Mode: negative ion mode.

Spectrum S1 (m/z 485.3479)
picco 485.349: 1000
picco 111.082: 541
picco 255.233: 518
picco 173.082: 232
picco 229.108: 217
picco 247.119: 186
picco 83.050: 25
Ion formula C27H49O7-; adduct and structure open. Class: Glycerolipids. (p = 0.99).
Peak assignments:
- 83.050 C5H7O-
- 111.082 C7H11O-
- 173.082 C8H13O4-
- 229.108 C11H17O5-
- 247.119 C11H19O6-
- 255.233 C16H31O2-
- 485.349 C27H49O7- precursor

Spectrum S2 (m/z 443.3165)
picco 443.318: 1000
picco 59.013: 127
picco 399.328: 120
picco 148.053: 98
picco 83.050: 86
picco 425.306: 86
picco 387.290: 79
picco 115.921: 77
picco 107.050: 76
Ion formula C28H43O4-; adduct and structure open. Class: Steroids and steroid derivatives. (p = 1.00).
Peak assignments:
- 59.013 C2H3O2-
- 83.050 C5H7O-
- 107.050 C7H7O-
- 148.053 C9H8O2-•
- 387.290 C25H39O3- (loss of C3H4O)
- 399.328 C27H43O2- (loss of CO2)
- 425.306 C28H41O3- (loss of H2O)
- 443.318 C28H43O4- precursor

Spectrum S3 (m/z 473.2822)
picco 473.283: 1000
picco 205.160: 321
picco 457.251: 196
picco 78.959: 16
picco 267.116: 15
Likely formula C28H43O4P ([M-H]-, ion C28H42O4P-). (p = 0.99).
Structure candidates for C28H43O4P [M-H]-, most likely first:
- bis(2,4-ditert-butylphenyl) hydrogen phosphate, CC(C)(C)c1ccc(OP(=O)(O)Oc2ccc(C(C)(C)C)cc2C(C)(C)C)c(C(C)(C)C)c1 (0.44)
- bis(3,5-ditert-butyl-4-hydroxyphenyl)phosphinic acid, CC(C)(C)c1cc(P(=O)(O)c2cc(C(C)(C)C)c(O)c(C(C)(C)C)c2)cc(C(C)(C)C)c1O (0.11)
- bis(3,5-ditert-butylphenyl) hydrogen phosphate, CC(C)(C)c1cc(OP(=O)(O)Oc2cc(C(C)(C)C)cc(C(C)(C)C)c2)cc(C(C)(C)C)c1 (0.04)
- none of these (0.41)
Peak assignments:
- 78.959 O3P-
- 205.160 C14H21O-
- 267.116 C14H20O3P-
- 457.251 C27H38O4P- (loss of CH4)
- 473.283 C28H42O4P- precursor

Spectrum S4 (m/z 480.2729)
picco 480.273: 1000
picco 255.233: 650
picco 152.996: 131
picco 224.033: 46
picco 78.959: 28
Likely formula C22H44NO8P ([M-H]-, ion C22H43NO8P-). Class: Glycerophospholipids. (p = 0.99).
Structure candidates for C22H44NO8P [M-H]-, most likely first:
- CCCCCCCCCCCCCCCC(=O)OCC(O)COP(=O)(O)OCCNC=O (in silico) (0.10)
- CCCCCCCCCCCCCCCC(=O)OCC(COP(=O)(O)OCCN)OC=O (in silico) (0.07)
- none of these (0.83)
Peak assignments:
- 78.959 O3P-
- 152.996 C3H6O5P-
- 224.033 C6H11NO6P-
- 255.233 C16H31O2-
- 480.273 C22H43NO8P- precursor

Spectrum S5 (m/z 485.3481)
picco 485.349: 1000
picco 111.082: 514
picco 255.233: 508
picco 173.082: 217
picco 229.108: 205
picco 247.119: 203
Ion formula C27H49O7-; adduct and structure open. Class: Glycerolipids. (p = 0.99).
Peak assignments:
- 111.082 C7H11O-
- 173.082 C8H13O4-
- 229.108 C11H17O5-
- 247.119 C11H19O6-
- 255.233 C16H31O2-
- 485.349 C27H49O7- precursor

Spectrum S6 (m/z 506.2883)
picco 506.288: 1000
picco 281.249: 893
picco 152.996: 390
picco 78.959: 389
Likely formula C24H46NO8P ([M-H]-, ion C24H45NO8P-). Class: Glycerophospholipids. (p = 0.99).
Structure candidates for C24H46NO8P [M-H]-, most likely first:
- CCCCCCCCC=CCCCCCCCC(=O)OCC(O)COP(=O)(O)OCCNC=O (in silico) (0.13)
- CCCCCCCCC=CCCCCCCCC(=O)OCC(C)OP(=O)(O)OCC(N)C(=O)O (0.06)
- none of these (0.81)
Peak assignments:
- 78.959 O3P-
- 152.996 C3H6O5P-
- 281.249 C18H33O2-
- 506.288 C24H45NO8P- precursor

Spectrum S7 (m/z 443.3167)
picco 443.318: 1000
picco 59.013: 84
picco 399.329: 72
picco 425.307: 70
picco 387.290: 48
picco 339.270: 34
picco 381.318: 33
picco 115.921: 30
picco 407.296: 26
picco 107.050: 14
Likely formula C28H44O4 ([M-H]-, ion C28H43O4-). Class: Steroids and steroid derivatives. (p = 0.97).
Structure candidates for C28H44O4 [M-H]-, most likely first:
- 3beta,5alpha,9alpha-trihydroxyergosta-7,22-dien-6-one, CC(C)C(C)C=CC(C)C1CCC2C3=CC(=O)C4(O)CC(O)CCC4(C)C3(O)CCC21C (0.25)
- CC(C)C(C)CCC(C(=O)O)C1CCC2C3C(=O)C=C4CC(O)CCC4(C)C3CCC12C (in silico) (0.03)
- none of these (0.72)
Peak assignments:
- 59.013 C2H3O2-
- 107.050 C7H7O-
- 339.270 C24H35O-
- 387.290 C25H39O3- (loss of C3H4O)
- 407.296 C28H39O2- (loss of 2 H2O)
- 425.307 C28H41O3- (loss of H2O)
- 443.318 C28H43O4- precursor

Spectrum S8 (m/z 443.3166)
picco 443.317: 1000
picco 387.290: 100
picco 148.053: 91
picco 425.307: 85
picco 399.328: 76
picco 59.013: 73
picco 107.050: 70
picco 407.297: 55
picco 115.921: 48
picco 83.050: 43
Ion formula C28H43O4-; adduct and structure open. Class: Steroids and steroid derivatives. (p = 1.00).
Peak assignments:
- 59.013 C2H3O2-
- 83.050 C5H7O-
- 107.050 C7H7O-
- 148.053 C9H8O2-•
- 387.290 C25H39O3- (loss of C3H4O)
- 399.328 C27H43O2- (loss of CO2)
- 407.297 C28H39O2- (loss of 2 H2O)
- 425.307 C28H41O3- (loss of H2O)
- 443.317 C28H43O4- precursor

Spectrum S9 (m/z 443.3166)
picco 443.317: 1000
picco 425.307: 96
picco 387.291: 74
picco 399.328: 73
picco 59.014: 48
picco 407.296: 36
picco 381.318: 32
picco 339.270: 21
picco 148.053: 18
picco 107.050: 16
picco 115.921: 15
Ion formula C28H43O4-; adduct and structure open. Class: Steroids and steroid derivatives. (p = 1.00).
Peak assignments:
- 59.014 C2H3O2-
- 107.050 C7H7O-
- 148.053 C9H8O2-•
- 339.270 C24H35O-
- 381.318 C27H41O- (loss of CH2O3)
- 387.291 C25H39O3- (loss of C3H4O)
- 399.328 C27H43O2- (loss of CO2)
- 407.296 C28H39O2- (loss of 2 H2O)
- 425.307 C28H41O3- (loss of H2O)
- 443.317 C28H43O4- precursor

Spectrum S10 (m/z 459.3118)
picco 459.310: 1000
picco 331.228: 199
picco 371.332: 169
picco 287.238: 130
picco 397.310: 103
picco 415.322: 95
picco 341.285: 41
Likely formula C28H44O5 ([M-H]-, ion C28H43O5-). (p = 0.97).
Peak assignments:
- 287.238 C20H31O-
- 331.228 C21H31O3-
- 341.285 C24H37O-
- 371.332 C26H43O- (loss of C2O4)
- 397.310 C27H41O2- (loss of CH2O3)
- 415.322 C27H43O3- (loss of CO2)
- 459.310 C28H43O5- precursor

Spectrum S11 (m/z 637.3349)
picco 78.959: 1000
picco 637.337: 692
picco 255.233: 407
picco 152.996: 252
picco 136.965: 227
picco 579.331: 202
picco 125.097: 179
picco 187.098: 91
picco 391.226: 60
Likely formula C30H55O12P ([M-H]-, ion C30H54O12P-). Class: Glycerophospholipids. (p = 0.98).
Structure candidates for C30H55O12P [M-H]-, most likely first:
- CCCCCCCCCCCCCCCC(=O)OCC(COP(=O)(O)OCC(=O)O)OC(=O)CCCCCCCC(=O)O (in silico) (0.19)
- none of these (0.81)
Peak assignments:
- 78.959 O3P-
- 125.097 C8H13O-
- 136.965 C2H2O5P-
- 152.996 C3H6O5P-
- 187.098 C9H15O4-
- 255.233 C16H31O2-
- 391.226 C19H36O6P-
- 579.331 C28H52O10P- (loss of C2H2O2)
- 637.337 C30H54O12P- precursor

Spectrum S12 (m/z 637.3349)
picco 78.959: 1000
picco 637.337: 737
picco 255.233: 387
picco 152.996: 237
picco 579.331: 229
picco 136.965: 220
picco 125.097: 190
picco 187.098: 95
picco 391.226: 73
Likely formula C30H55O12P ([M-H]-, ion C30H54O12P-). Class: Glycerophospholipids. (p = 0.98).
Structure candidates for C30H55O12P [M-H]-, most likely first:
- CCCCCCCCCCCCCCCC(=O)OCC(COP(=O)(O)OCC(=O)O)OC(=O)CCCCCCCC(=O)O (in silico) (0.19)
- none of these (0.81)
Peak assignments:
- 78.959 O3P-
- 125.097 C8H13O-
- 136.965 C2H2O5P-
- 152.996 C3H6O5P-
- 187.098 C9H15O4-
- 255.233 C16H31O2-
- 391.226 C19H36O6P-
- 579.331 C28H52O10P- (loss of C2H2O2)
- 637.337 C30H54O12P- precursor

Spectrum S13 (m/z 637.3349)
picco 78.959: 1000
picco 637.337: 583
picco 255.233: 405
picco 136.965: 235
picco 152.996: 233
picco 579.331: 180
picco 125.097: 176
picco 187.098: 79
Likely formula C30H55O12P ([M-H]-, ion C30H54O12P-). Class: Glycerophospholipids. (p = 0.98).
Structure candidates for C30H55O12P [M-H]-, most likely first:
- CCCCCCCCCCCCCCCC(=O)OCC(COP(=O)(O)OCC(=O)O)OC(=O)CCCCCCCC(=O)O (in silico) (0.19)
- none of these (0.81)
Peak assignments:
- 78.959 O3P-
- 125.097 C8H13O-
- 136.965 C2H2O5P-
- 152.996 C3H6O5P-
- 187.098 C9H15O4-
- 255.233 C16H31O2-
- 579.331 C28H52O10P- (loss of C2H2O2)
- 637.337 C30H54O12P- precursor

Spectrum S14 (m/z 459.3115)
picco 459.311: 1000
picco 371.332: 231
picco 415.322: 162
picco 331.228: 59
Ion formula C28H43O5-; adduct and structure open. May be an in-source fragment. (p = 0.98).
Peak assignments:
- 331.228 C21H31O3-
- 371.332 C26H43O- (loss of C2O4)
- 415.322 C27H43O3- (loss of CO2)
- 459.311 C28H43O5- precursor

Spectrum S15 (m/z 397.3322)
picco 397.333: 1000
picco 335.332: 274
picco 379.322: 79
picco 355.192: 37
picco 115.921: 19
Ion formula C24H45O4-; adduct and structure open. Class: Fatty Acyls. (p = 1.00).
Peak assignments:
- 335.332 C23H43O- (loss of CH2O3)
- 379.322 C24H43O3- (loss of H2O)
- 397.333 C24H45O4- precursor

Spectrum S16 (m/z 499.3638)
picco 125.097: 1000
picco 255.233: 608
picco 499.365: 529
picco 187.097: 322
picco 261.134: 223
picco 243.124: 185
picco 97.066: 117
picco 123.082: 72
Ion formula C28H51O7-; adduct and structure open. Class: Glycerolipids. (p = 1.00).
Peak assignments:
- 97.066 C6H9O-
- 123.082 C8H11O-
- 125.097 C8H13O-
- 187.097 C9H15O4-
- 243.124 C12H19O5-
- 255.233 C16H31O2-
- 261.134 C12H21O6-
- 499.365 C28H51O7- precursor

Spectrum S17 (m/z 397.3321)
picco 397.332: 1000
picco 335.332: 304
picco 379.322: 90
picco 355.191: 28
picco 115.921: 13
Ion formula C24H45O4-; adduct and structure open. Class: Fatty Acyls. (p = 1.00).
Peak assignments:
- 335.332 C23H43O- (loss of CH2O3)
- 379.322 C24H43O3- (loss of H2O)
- 397.332 C24H45O4- precursor

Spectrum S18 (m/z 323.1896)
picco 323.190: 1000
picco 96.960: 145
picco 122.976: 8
Likely formula C15H32O5S ([M-H]-, ion C15H31O5S-). Class: Organic sulfuric acids and derivatives. (p = 1.00).
Structure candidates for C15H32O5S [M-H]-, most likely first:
- 2-tridecoxyethyl hydrogen sulfate, CCCCCCCCCCCCCOCCOS(=O)(=O)O (0.48)
- none of these (0.52)
Peak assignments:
- 96.960 HO4S-
- 122.976 C2H3O4S-
- 323.190 C15H31O5S- precursor

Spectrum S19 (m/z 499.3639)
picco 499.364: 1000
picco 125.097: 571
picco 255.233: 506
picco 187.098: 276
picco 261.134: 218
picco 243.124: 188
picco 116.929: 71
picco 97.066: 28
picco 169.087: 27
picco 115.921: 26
Ion formula C28H51O7-; adduct and structure open. Class: Glycerolipids. (p = 1.00).
Peak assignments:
- 97.066 C6H9O-
- 125.097 C8H13O-
- 169.087 C9H13O3-
- 187.098 C9H15O4-
- 243.124 C12H19O5-
- 255.233 C16H31O2-
- 261.134 C12H21O6-
- 499.364 C28H51O7- precursor

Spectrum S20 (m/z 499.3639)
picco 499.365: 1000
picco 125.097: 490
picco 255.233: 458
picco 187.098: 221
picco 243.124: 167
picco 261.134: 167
Ion formula C28H51O7-; adduct and structure open. Class: Glycerolipids. (p = 1.00).
Peak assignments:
- 125.097 C8H13O-
- 187.098 C9H15O4-
- 243.124 C12H19O5-
- 255.233 C16H31O2-
- 261.134 C12H21O6-
- 499.365 C28H51O7- precursor

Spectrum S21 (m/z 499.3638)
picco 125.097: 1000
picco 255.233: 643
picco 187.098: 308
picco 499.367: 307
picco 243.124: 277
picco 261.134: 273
Ion formula C28H51O7-; adduct and structure open. Class: Glycerolipids. (p = 1.00).
Peak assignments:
- 125.097 C8H13O-
- 187.098 C9H15O4-
- 243.124 C12H19O5-
- 255.233 C16H31O2-
- 261.134 C12H21O6-
- 499.367 C28H51O7- precursor

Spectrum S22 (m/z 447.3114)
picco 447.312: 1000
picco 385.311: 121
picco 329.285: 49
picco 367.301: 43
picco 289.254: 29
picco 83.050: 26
Likely formula C27H44O5 ([M-H]-, ion C27H43O5-). (p = 0.99).
Peak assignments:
- 83.050 C5H7O-
- 289.254 C20H33O-
- 329.285 C23H37O-
- 367.301 C26H39O- (loss of CH4O4)
- 385.311 C26H41O2- (loss of CH2O3)
- 447.312 C27H43O5- precursor

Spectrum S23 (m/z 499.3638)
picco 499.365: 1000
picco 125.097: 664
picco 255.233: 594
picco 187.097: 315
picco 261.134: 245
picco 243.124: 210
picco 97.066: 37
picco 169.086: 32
Ion formula C28H51O7-; adduct and structure open. Class: Glycerolipids. (p = 1.00).
Peak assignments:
- 97.066 C6H9O-
- 125.097 C8H13O-
- 169.086 C9H13O3-
- 187.097 C9H15O4-
- 243.124 C12H19O5-
- 255.233 C16H31O2-
- 261.134 C12H21O6-
- 499.365 C28H51O7- precursor

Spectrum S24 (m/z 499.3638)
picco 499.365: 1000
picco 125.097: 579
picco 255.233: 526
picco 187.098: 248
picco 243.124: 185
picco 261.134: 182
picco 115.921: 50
Ion formula C28H51O7-; adduct and structure open. Class: Glycerolipids. (p = 1.00).
Peak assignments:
- 125.097 C8H13O-
- 187.098 C9H15O4-
- 243.124 C12H19O5-
- 255.233 C16H31O2-
- 261.134 C12H21O6-
- 499.365 C28H51O7- precursor

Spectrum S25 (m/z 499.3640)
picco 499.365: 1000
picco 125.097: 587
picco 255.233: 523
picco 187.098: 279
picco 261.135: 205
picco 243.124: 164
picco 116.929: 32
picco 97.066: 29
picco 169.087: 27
Ion formula C28H51O7-; adduct and structure open. Class: Glycerolipids. (p = 1.00).
Peak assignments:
- 97.066 C6H9O-
- 125.097 C8H13O-
- 169.087 C9H13O3-
- 187.098 C9H15O4-
- 243.124 C12H19O5-
- 255.233 C16H31O2-
- 261.135 C12H21O6-
- 499.365 C28H51O7- precursor

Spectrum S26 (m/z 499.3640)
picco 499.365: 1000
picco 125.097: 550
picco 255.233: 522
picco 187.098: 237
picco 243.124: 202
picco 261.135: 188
Ion formula C28H51O7-; adduct and structure open. Class: Glycerolipids. (p = 1.00).
Peak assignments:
- 125.097 C8H13O-
- 187.098 C9H15O4-
- 243.124 C12H19O5-
- 255.233 C16H31O2-
- 261.135 C12H21O6-
- 499.365 C28H51O7- precursor

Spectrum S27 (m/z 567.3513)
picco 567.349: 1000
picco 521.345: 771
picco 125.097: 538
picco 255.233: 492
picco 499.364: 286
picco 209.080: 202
Ion formula C29H52NaO9-; adduct and structure open. Class: Glycerolipids. Another ion of the same compound would help confirm this. (p = 0.96).
Peak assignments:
- 125.097 C8H13O-
- 209.080 C9H14NaO4-
- 255.233 C16H31O2-
- 499.364 C28H51O7- (loss of CHNaO2)
- 521.345 C28H50NaO7- (loss of CH2O2)
- 567.349 C29H52NaO9- precursor

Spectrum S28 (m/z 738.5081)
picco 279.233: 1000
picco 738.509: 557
[M-H]- of PE 18:2_18:2, C41H74NO8P (rule-based lipid annotation).
Peak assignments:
- 279.233 C18H31O2-
- 738.509 C41H73NO8P- precursor

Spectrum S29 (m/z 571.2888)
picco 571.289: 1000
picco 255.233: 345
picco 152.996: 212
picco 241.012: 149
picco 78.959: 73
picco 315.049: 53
Fragments are those of a lysophosphatidylinositol. Mass fits LPI 16:0, C25H49O12P, as [M-H]-. The spectrum gives chain length, not branching or attachment site.
Peak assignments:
- 78.959 O3P-
- 152.996 C3H6O5P-
- 241.012 C6H10O8P-
- 255.233 C16H31O2-
- 315.049 C9H16O10P-
- 571.289 C25H48O12P- precursor
